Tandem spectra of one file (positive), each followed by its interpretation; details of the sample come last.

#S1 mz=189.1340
strong (>30%): 84.081 [C5H10N+ (loss of C2H7N3O2)] 84.960 130.086 [C6H12NO2+ (loss of CH5N3)] 144.113 [C6H14N3O+ (loss of CH3NO)] 189.134 [precursor]
medium (5-30%): 60.056 60.081 [C3H10N+ (loss of C4H7N3O2)] 125.986 126.102 [C6H12N3+ (loss of CH5NO2)] 172.108 [C7H14N3O2+ (loss of NH3)]
weak (<5%): 84.045 86.097 [C5H12N+ (loss of C2H5N3O2)] 88.953 102.970 143.996 145.116 148.051 149.023 171.013 171.049 171.067
Annotation: Composition C7H17N4O2+; not identified further. Likely class: Carboxylic acids and derivatives. Retention time: 68 s.

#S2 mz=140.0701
strong (>30%): 140.070 [precursor]
medium (5-30%): 70.066 [C4H8N+ (loss of C3H2O2)] 81.045 82.014 96.045 [C5H6NO+ (loss of C2H4O)] 100.024 122.060 [C7H8NO+ (loss of H2O)]
weak (<5%): 69.045 74.097 94.066 [C6H8N+ (loss of CH2O2)] 95.061 95.086 112.087 118.035 123.055
Annotation: Composition C7H10NO2+; not identified further. Retention time: 81 s.
Ranked candidates for C7H9NO2 [M+H]+: 1-(2-hydroxyethyl)pyridin-4-one, O=c1ccn(CCO)cc1 0.16; something else 0.84

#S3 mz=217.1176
strong (>30%): 70.066 [C4H8N+ (loss of C5H9NO4)] 116.071 [C5H10NO2+ (loss of C4H7NO2)]
medium (5-30%): 69.070 [C5H9+ (loss of C4H8N2O4)] 74.061 [C3H8NO+ (loss of C6H9NO3)] 84.045 [C4H6NO+ (loss of C5H11NO3)] 84.081 [C5H10N+ (loss of C4H7NO4)] 87.044 [C4H7O2+ (loss of C5H10N2O2)] 111.117 [C8H15+ (loss of CH2N2O4)] 130.050 [C5H8NO3+ (loss of C4H9NO)] 146.092 147.076 [C5H11N2O3+ (loss of C4H6O)] 155.070 [C8H11O3+ (loss of CH6N2O)] 157.097 [C7H13N2O2+ (loss of C2H4O2)] 158.081 [C7H12NO3+ (loss of C2H5NO)] 158.092 159.065 [C7H11O4+ (loss of C2H6N2)] 173.081 [C8H13O4+ (loss of CH4N2)] 175.119 198.087 199.108 [C9H15N2O3+ (loss of H2O)] 200.103 217.117 [precursor]
Annotation: Likely formula C9H16N2O4 ([M+H]+, ion C9H17N2O4+). Likely class: Carboxylic acids and derivatives. Retention time: 82 s.

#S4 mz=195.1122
strong (>30%): 87.044 [C4H7O2+ (loss of C6H8N2)] 95.061 [C5H7N2+ (loss of C5H8O2)] 101.060 [C5H9O2+ (loss of C5H6N2)] 109.076 [C6H9N2+ (loss of C4H6O2)] 195.112 [precursor]
medium (5-30%): 55.055 [C4H7+ (loss of C6H8N2O2)] 83.049 [C5H7O+ (loss of C5H8N2O)] 84.081 [C5H10N+ (loss of C5H5NO2)] 86.097 [C5H12N+ (loss of C5H3NO2)] 96.044 [C5H6NO+ (loss of C5H9NO)] 100.075 [C5H10NO+ (loss of C5H5NO)] 110.060 [C6H8NO+ (loss of C4H7NO)] 129.101 [C6H13N2O+ (loss of C4H2O)] 176.091
weak (<5%): 62.060 84.045 86.060 168.065 178.085
Annotation: Composition C10H15N2O2+; not identified further. Retention time: 82 s.

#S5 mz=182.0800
strong (>30%): 87.044 [C4H7O2+ (loss of C5H5NO)] 96.045 [C5H6NO+ (loss of C4H6O2)] 182.081 [precursor]
medium (5-30%): 88.048 95.061 113.963 164.091
weak (<5%): 80.050
Annotation: Composition C9H12NO3+; not identified further. Retention time: 83 s.

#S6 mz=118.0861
strong (>30%): 118.086 [precursor]
medium (5-30%): 58.066 [C3H8N+ (loss of C2H4O2)] 82.014 100.025
weak (<5%): 59.050 [C3H7O+ (loss of C2H5NO)] 59.074 60.081 [C3H10N+ (loss of C2H2O2)] 72.081 [C4H10N+ (loss of CH2O2)] 87.044 [C4H7O2+ (loss of CH5N)] 100.076 [C5H10NO+ (loss of H2O)] 100.112 101.060 [C5H9O2+ (loss of NH3)]
Annotation: Composition C5H12NO2+; not identified further. Retention time: 83 s.

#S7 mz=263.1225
strong (>30%): 72.081 [C4H10N+ (loss of C6H9NO6)] 118.086 [C5H12NO2+ (loss of C5H7NO4)] 228.086 [C10H14NO5+ (loss of H2O + NH3)] 245.112 [C10H17N2O5+ (loss of H2O)] 246.096 [C10H16NO6+ (loss of NH3)] 263.122 [precursor]
medium (5-30%): 70.066 [C4H8N+ (loss of C6H11NO6)] 73.065 [C4H9O+ (loss of C6H10N2O5)] 84.045 [C4H6NO+ (loss of C6H13NO5)] 84.081 [C5H10N+ (loss of C5H9NO6)] 85.029 [C4H5O2+ (loss of C6H14N2O4)] 89.108 [C4H13N2+ (loss of C6H6O6)] 114.091 [C6H12NO+ (loss of C4H7NO5)] 129.102 [C6H13N2O+ (loss of C4H6O5)] 134.044 [C4H8NO4+ (loss of C6H11NO2)] 146.092 156.102 [C8H14NO2+ (loss of C2H5NO4)] 173.128 [C8H17N2O2+ (loss of C2H2O4)] 182.081 [C9H12NO3+ (loss of CH7NO3)] 192.065 [C10H10NO3+ (loss of H9NO3)] 199.107 [C9H15N2O3+ (loss of CH2O2 + H2O)] 210.075 [C10H12NO4+ (loss of 2 H2O + NH3)]
Annotation: Likely formula C10H18N2O6 ([M+H]+, ion C10H19N2O6+). Retention time: 84 s.
Ranked candidates for C10H18N2O6 [M+H]+: NCCCCNC(=O)CC(O)(CC(=O)O)C(=O)O 0.49; something else 0.51

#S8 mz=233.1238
strong (>30%): 72.081 [C4H10N+ (loss of C4H7N3O4)]
medium (5-30%): 60.045 [C2H6NO+ (loss of C6H11N3O3)] 60.056 70.066 [C4H8N+ (loss of C4H9N3O4)] 84.081 [C5H10N+ (loss of C3H7N3O4)] 85.029 [C4H5O2+ (loss of C4H12N4O2)] 86.097 [C5H12N+ (loss of C3H5N3O4)] 88.076 [C4H10NO+ (loss of C4H7N3O3)] 112.087 [C5H10N3+ (loss of C3H7NO4)] 115.086 [C5H11N2O+ (loss of C3H6N2O3)] 116.071 [C5H10NO2+ (loss of C3H7N3O2)] 118.061 [C3H8N3O2+ (loss of C5H9NO2)] 118.086 [C5H12NO2+ (loss of C3H5N3O2)] 158.092 [C6H12N3O2+ (loss of C2H5NO2)] 159.076 [C6H11N2O3+ (loss of C2H6N2O)] 175.119 [C6H15N4O2+ (loss of C2H2O2)] 188.102 [C7H14N3O3+ (loss of CH3NO)] 203.113 [C7H15N4O3+ (loss of CH2O)] 215.114 [C8H15N4O3+ (loss of H2O)] 216.099 233.125 [precursor]
weak (<5%): 133.060 [C4H9N2O3+ (loss of C4H8N2O)]
Annotation: Likely formula C8H16N4O4 ([M+H]+, ion C8H17N4O4+). Likely class: Carboxylic acids and derivatives. Retention time: 84 s.

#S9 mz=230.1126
strong (>30%): 70.066 [C4H8N+ (loss of C5H8N2O4)] 100.076 [C5H10NO+ (loss of C4H6N2O3)] 230.113 [precursor]
medium (5-30%): 114.066 [C4H8N3O+ (loss of C5H8O3)] 116.071 [C5H10NO2+ (loss of C4H6N2O2)] 144.076 [C5H10N3O2+ (loss of C4H6O2)] 166.097 [C8H12N3O+ (loss of CH2O2 + H2O)] 171.076 [C7H11N2O3+ (loss of C2H5NO)] 182.092 [C8H12N3O2+ (loss of CH4O2)] 184.107 [C8H14N3O2+ (loss of CH2O2)] 195.076 [C9H11N2O3+ (loss of H2O + NH3)] 196.060 200.102 [C8H14N3O3+ (loss of CH2O)] 212.103 [C9H14N3O3+ (loss of H2O)]
weak (<5%): 72.081 [C4H10N+ (loss of C5H6N2O4)] 84.081 [C5H10N+ (loss of C4H6N2O4)] 87.044 [C4H7O2+ (loss of C5H9N3O2)] 114.091 [C6H12NO+ (loss of C3H4N2O3)] 127.086 [C6H11N2O+ (loss of C3H5NO3)] 142.086 [C7H12NO2+ (loss of C2H4N2O2)] 188.102 [C7H14N3O3+ (loss of C2H2O)] 213.086 [C9H13N2O4+ (loss of NH3)]
Annotation: Likely formula C9H15N3O4 ([M+H]+, ion C9H16N3O4+). Retention time: 84 s.

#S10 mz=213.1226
strong (>30%): 70.066 [C4H8N+ (loss of C6H9NO3)] 213.123 [precursor]
medium (5-30%): 80.050 [C5H6N+ (loss of C5H11NO3)] 84.081 [C5H10N+ (loss of C5H7NO3)] 87.044 [C4H7O2+ (loss of C6H10N2O)] 113.071 [C5H9N2O+ (loss of C5H8O2)] 116.071 [C5H10NO2+ (loss of C5H7NO)] 168.076 196.108
weak (<5%): 143.019 166.097
Annotation: Likely formula C10H16N2O3 ([M+H]+, ion C10H17N2O3+). Likely class: Carboxylic acids and derivatives. Retention time: 84 s.
Ranked candidates for C10H16N2O3 [M+H]+: Pro-Pro, O=C(O)C1CCCN1C(=O)C1CCCN1 0.39; something else 0.61

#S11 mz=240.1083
strong (>30%): 121.051 [C5H5N4+ (loss of C4H9NO3)] 223.082 [C9H11N4O3+ (loss of NH3)] 240.108 [precursor]
medium (5-30%): 118.086 [C5H12NO2+ (loss of C4H2N4O)] 187.061 [C9H7N4O+ (loss of 2 H2O + NH3)] 204.087 [C9H10N5O+ (loss of 2 H2O)] 204.122 205.070 236.148
weak (<5%): 84.081 [C5H10N+ (loss of C4H4N4O3)] 104.107 106.050 [C3H8NO3+ (loss of C6H6N4)] 122.054 129.138 130.050 [C5H8NO3+ (loss of C4H6N4)] 130.086 [C6H12NO2+ (loss of C3H2N4O)] 138.077 [C5H8N5+ (loss of C4H6O3)] 148.060 182.081 221.043 222.098 [C9H12N5O2+ (loss of H2O)] 224.085
Annotation: Likely formula C9H13N5O3 ([M+H]+, ion C9H14N5O3+). Likely class: Imidazopyrimidines. Retention time: 86 s.

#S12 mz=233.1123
strong (>30%): 72.081 [C4H10N+ (loss of C5H7NO5)] 86.097 [C5H12N+ (loss of C4H5NO5)] 118.086 [C5H12NO2+ (loss of C4H5NO3)]
medium (5-30%): 60.056 70.066 [C4H8N+ (loss of C5H9NO5)] 88.076 [C4H10NO+ (loss of C5H7NO4)] 116.071 [C5H10NO2+ (loss of C4H7NO3)] 118.061 119.090 120.065 [C4H10NO3+ (loss of C5H7NO2)] 128.070 [C6H10NO2+ (loss of C3H7NO3)] 175.119 188.103 203.113 215.114 216.098 233.113 [precursor]
weak (<5%): 84.081 [C5H10N+ (loss of C4H7NO5)] 152.070 [C8H10NO2+ (loss of CH7NO3)] 158.092 174.076 [C7H12NO4+ (loss of C2H5NO)] 175.013
Annotation: Likely formula C9H16N2O5 ([M+H]+, ion C9H17N2O5+). Likely class: Carboxylic acids and derivatives. Retention time: 87 s.

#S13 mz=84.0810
strong (>30%): 84.081 [precursor]
medium (5-30%): 56.050 [C3H6N+ (loss of C2H4)]
weak (<5%): 67.055 [C5H7+ (loss of NH3)]
Annotation: Composition C5H10N+; not identified further. Retention time: 87 s.
Ranked candidates for C5H9N [M+H]+: Pentanenitrile, CCCCC#N 0.28; 2-methyl-3-methylideneazetidine, C=C1CNC1C 0.04; something else 0.68

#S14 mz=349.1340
strong (>30%): 175.118 [C6H15N4O2+ (loss of C6H6O6)]
medium (5-30%): 60.056 70.066 [C4H8N+] 116.071 [C5H10NO2+] 158.092 [C6H12N3O2+ (loss of C6H9NO6)] 236.148 349.134 [precursor]
weak (<5%): 118.086 [C5H12NO2+] 166.084 176.123 217.130 235.068 259.140 [C10H19N4O4+ (loss of C2H2O4)]
Annotation: Likely formula C12H20N4O8 ([M+H]+, ion C12H21N4O8+). Likely class: Carboxylic acids and derivatives. Retention time: 87 s.
Ranked candidates for C12H20N4O8 [M+H]+: N=C(N)NCCCC(NC(=O)C(O)(CC(=O)O)CC(=O)O)C(=O)O 0.17; NC(N)=NCCCC(N)C(=O)OC(=O)CC(O)(CC(=O)O)C(=O)O 0.04; N2-(2-Carboxymethyl-2-hydroxysuccinoyl)arginine, COC(=O)C(O)(CC(=O)O)C(=O)NC(CCCNC(=N)N)C(=O)O 0.03; something else 0.76

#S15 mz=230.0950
strong (>30%): 60.081 [C3H10N+ (loss of C6H6N2O2S)] 85.029 127.032 [C5H7N2S+ (loss of C4H9NO2)] 186.106 [C8H16N3S+ (loss of CO2)]
medium (5-30%): 70.066 100.076 171.065 230.094 [precursor]
weak (<5%): 69.034 114.066 116.071 118.086 184.063 184.108 187.109 196.060 212.103
Annotation: Formula C9H16N3O2S, ion [M]+. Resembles Ergothioneine (C[N+](C)(C)C(Cc1c[nH]c(=S)[nH]1)C(=O)O) but not peak for peak; possibly an isomer. Belongs to Carboxylic acids and derivatives. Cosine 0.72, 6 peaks. Retention time: 88 s.

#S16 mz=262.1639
strong (>30%): 85.029 [C4H5O2+ (loss of C8H19NO3)] 118.086 [C5H12NO2+ (loss of C7H12O3)] 144.102 [C7H14NO2+ (loss of C5H10O3)] 262.164 [precursor]
medium (5-30%): 60.081 [C3H10N+] 72.081 [C4H10N+ (loss of C8H14O5)] 86.097 [C5H12N+ (loss of C7H12O5)] 103.039 [C4H7O3+ (loss of C8H17NO2)] 130.086 [C6H12NO2+ (loss of C6H12O3)] 145.049 [C6H9O4+ (loss of C6H15NO)] 145.105 146.092 203.091 [C9H15O5+ (loss of C3H9N)] 245.112
weak (<5%): 84.081 [C5H10N+ (loss of C7H14O5)] 101.060 148.060 [C5H10NO4+ (loss of C7H14O)] 185.080 [C9H13O4+ (loss of C3H11NO)] 246.097
Annotation: acylcarnitine; CAR 5:0;O; C12H23NO5; [M+H]+. Retention time: 89 s.

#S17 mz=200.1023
strong (>30%): 69.034 [C4H5O+ (loss of C4H9N3O2)] 147.065 154.097 [C7H12N3O+ (loss of CH2O2)] 182.092 [C8H12N3O2+ (loss of H2O)] 200.103 [precursor]
medium (5-30%): 57.034 [C3H5O+ (loss of C5H9N3O2)] 61.029 [C2H5O2+ (loss of C6H9N3O)] 69.070 [C5H9+ (loss of C3H5N3O3)] 70.066 [C4H8N+ (loss of C4H6N2O3)] 83.050 [C5H7O+ (loss of C3H7N3O2)] 85.029 [C4H5O2+ (loss of C4H9N3O)] 87.044 [C4H7O2+ (loss of C4H7N3O)] 95.061 [C5H7N2+ (loss of C3H7NO3)] 99.044 [C5H7O2+ (loss of C3H7N3O)] 111.044 [C6H7O2+ (loss of C2H7N3O)] 111.055 [C5H7N2O+ (loss of C3H7NO2)] 114.066 [C4H8N3O+ (loss of C4H6O2)] 129.054 [C6H9O3+ (loss of C2H5N3)] 141.047 155.045 [C6H7N2O3+ (loss of C2H7N)] 165.075 184.063
Annotation: Likely formula C8H13N3O3 ([M+H]+, ion C8H14N3O3+). Retention time: 89 s.
Ranked candidates for C8H13N3O3 [M+H]+: 4-(2-imino-3-methyl-5-oxoimidazolidin-1-yl)butanoic acid, CN1CC(=O)N(CCCC(=O)O)C1=N 0.26; something else 0.74

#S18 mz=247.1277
strong (>30%): 72.081 [C4H10N+ (loss of C6H9NO5)] 85.029 [C4H5O2+ (loss of C6H14N2O3)] 86.097 [C5H12N+ (loss of C5H7NO5)] 104.107 [C5H14NO+ (loss of C5H5NO4)] 118.086 [C5H12NO2+ (loss of C5H7NO3)]
medium (5-30%): 60.081 [C3H10N+ (loss of C7H9NO5)] 70.066 [C4H8N+ (loss of C6H11NO5)] 84.081 [C5H10N+ (loss of C5H9NO5)] 103.039 [C4H7O3+ (loss of C6H12N2O2)] 130.050 [C5H8NO3+ (loss of C5H11NO2)] 130.086 [C6H12NO2+ (loss of C4H7NO3)] 130.097 148.060 [C5H10NO4+ (loss of C5H9NO)] 183.113 [C9H15N2O2+ (loss of CH2O2 + H2O)] 189.075 [C8H13O5+ (loss of C2H6N2)] 206.045 247.131 [precursor]
weak (<5%): 84.045 116.071 185.067 186.058 202.118
Annotation: Likely formula C10H18N2O5 ([M+H]+, ion C10H19N2O5+). Likely class: Carboxylic acids and derivatives. Retention time: 89 s.

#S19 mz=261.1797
strong (>30%): 86.097 [C5H12N+ (loss of C7H13NO4)] 144.101 [C7H14NO2+ (loss of C5H11NO2)]
medium (5-30%): 85.029 [C4H5O2+ (loss of C8H20N2O2)] 118.086 [C5H12NO2+ (loss of C7H13NO2)] 130.050 [C5H8NO3+ (loss of C7H17NO)] 130.086 [C6H12NO2+ (loss of C6H13NO2)] 148.060 [C5H10NO4+ (loss of C7H15N)] 201.092
weak (<5%): 60.081 84.081 [C5H10N+ (loss of C7H15NO4)] 103.039 145.049 145.105
Annotation: Composition C12H25N2O4+; not identified further. Retention time: 91 s.

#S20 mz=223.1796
strong (>30%): 67.055 [C5H7+ (loss of C8H16N2O)] 95.049 [C6H7O+ (loss of C7H16N2)] 129.138 [C7H17N2+ (loss of C6H6O)]
medium (5-30%): 223.180 [precursor]
weak (<5%): 65.039 96.053 130.142 149.023 166.122
Annotation: Likely formula C13H22N2O ([M+H]+, ion C13H23N2O+). Retention time: 96 s.
Ranked candidates for C13H22N2O [M+H]+: Nigragillin, CC=CC=CC(=O)N1CC(C)N(C)CC1C 0.28; 1-(2,4,6-trimethylpiperazin-1-yl)hexa-2,4-dien-1-one, CC=CC=CC(=O)N1C(C)CN(C)CC1C 0.10; something else 0.62

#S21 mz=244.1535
strong (>30%): 85.029 [C4H5O2+ (loss of C8H17NO2)] 244.154 [precursor]
medium (5-30%): 60.081 83.049 [C5H7O+ (loss of C7H15NO3)] 184.063 185.080 [C9H13O4+ (loss of C3H9N)]
weak (<5%): 112.051 141.048
Annotation: Best ion formula, uncertain: C12H22NO4+. This ion alone may not settle the call. Retention time: 97 s.

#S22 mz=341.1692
strong (>30%): 118.086 [C5H12NO2+] 341.169 [precursor]
medium (5-30%): 86.097 [C5H12N+] 119.090 132.102 [C6H14NO2+] 295.164 [C15H23N2O4+ (loss of CH2O2)]
weak (<5%): 58.066 [C3H8N+] 70.066 [C4H8N+] 134.044 [C4H8NO4+] 174.099 194.080 [C10H12NO3+ (loss of C6H13NO3)] 208.096 [C11H14NO3+ (loss of C5H11NO3)] 236.091 254.101 [C12H16NO5+ (loss of C4H9NO)] 265.085 297.111
Annotation: Best ion formula, uncertain: C16H25N2O6+. Retention time: 97 s.

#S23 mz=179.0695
strong (>30%): 179.069 [precursor]
medium (5-30%): 69.034 [C4H5O+ (loss of C6H6O2)] 79.055 [C6H7+ (loss of C4H4O3)] 85.029 [C4H5O2+ (loss of C6H6O)] 91.054 [C7H7+ (loss of C3H4O3)] 105.034 [C7H5O+ (loss of C3H6O2)] 113.060 [C6H9O2+ (loss of C4H2O)] 125.059 [C7H9O2+ (loss of C3H2O)] 143.070 164.046 [C9H8O3+•]
weak (<5%): 71.050 [C4H7O+ (loss of C6H4O2)] 73.029 [C3H5O2+ (loss of C7H6O)] 83.049 [C5H7O+ (loss of C5H4O2)] 97.029 [C5H5O2+ (loss of C5H6O)] 97.065 [C6H9O+ (loss of C4H2O2)] 99.044 [C5H7O2+ (loss of C5H4O)] 107.049 [C7H7O+ (loss of C3H4O2)] 115.039 [C5H7O3+ (loss of C5H4)] 119.049 [C8H7O+ (loss of C2H4O2)] 127.038 [C6H7O3+ (loss of C4H4)] 150.026 162.090
Annotation: Level 4: C10H11O3+. Retention time: 98 s.

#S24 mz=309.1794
strong (>30%): 250.107 [C13H16NO4+ (loss of C3H9N)]
medium (5-30%): 86.060 [C4H8NO+] 86.097 [C5H12N+] 130.086 [C6H12NO2+ (loss of C10H13NO2)] 132.102 [C6H14NO2+ (loss of C10H11NO2)] 165.054 [C9H9O3+ (loss of C7H16N2O)] 204.101 [C12H14NO2+ (loss of C4H11NO2)] 251.110
weak (<5%): 84.045 [C4H6NO+] 130.050
Annotation: Likely formula C16H25N2O4 ([M]+, ion C16H25N2O4+). Likely class: Carboxylic acids and derivatives. Retention time: 99 s.
Ranked candidates for C16H25N2O4 [M]+: C[N+](C)(C)CCCC(=O)NC(Cc1ccc(O)cc1)C(=O)O (in silico) 0.23; something else 0.77

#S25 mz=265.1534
strong (>30%): 265.154 [precursor]
medium (5-30%): 85.029 [C4H5O2+ (loss of C10H16N2O)] 86.097 [C5H12N+ (loss of C9H9NO3)] 120.081 [C8H10N+ (loss of C6H11NO3)] 130.086 [C6H12NO2+ (loss of C8H9NO)] 132.102 [C6H14NO2+ (loss of C8H7NO)] 219.149 [C13H19N2O+ (loss of CH2O2)]
weak (<5%): 60.081 [C3H10N+] 61.040 70.065 [C4H8N+ (loss of C10H13NO3)] 72.081 [C4H10N+ (loss of C10H11NO3)] 84.045 [C4H6NO+ (loss of C10H15NO2)] 84.081 [C5H10N+ (loss of C9H11NO3)] 88.076 [C4H10NO+ (loss of C10H11NO2)] 102.055 [C4H8NO2+ (loss of C10H13NO)] 118.086 [C5H12NO2+ (loss of C9H9NO)] 119.015 122.071 134.081 [C5H12NO3+ (loss of C9H9N)] 207.065 220.097 [C12H14NO3+ (loss of C2H7N)] 220.152
Annotation: Likely formula C14H20N2O3 ([M+H]+, ion C14H21N2O3+). Likely class: Carboxylic acids and derivatives. Retention time: 100 s.
Ranked candidates for C14H20N2O3 [M+H]+: CC(C)C(NC(=O)CNCc1ccccc1)C(=O)O 0.22; something else 0.78

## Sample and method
Organisms in the study include: Bacteria, Fungi
MS platform: Q Exactive Plus
Material: building material coupon swab
Setting: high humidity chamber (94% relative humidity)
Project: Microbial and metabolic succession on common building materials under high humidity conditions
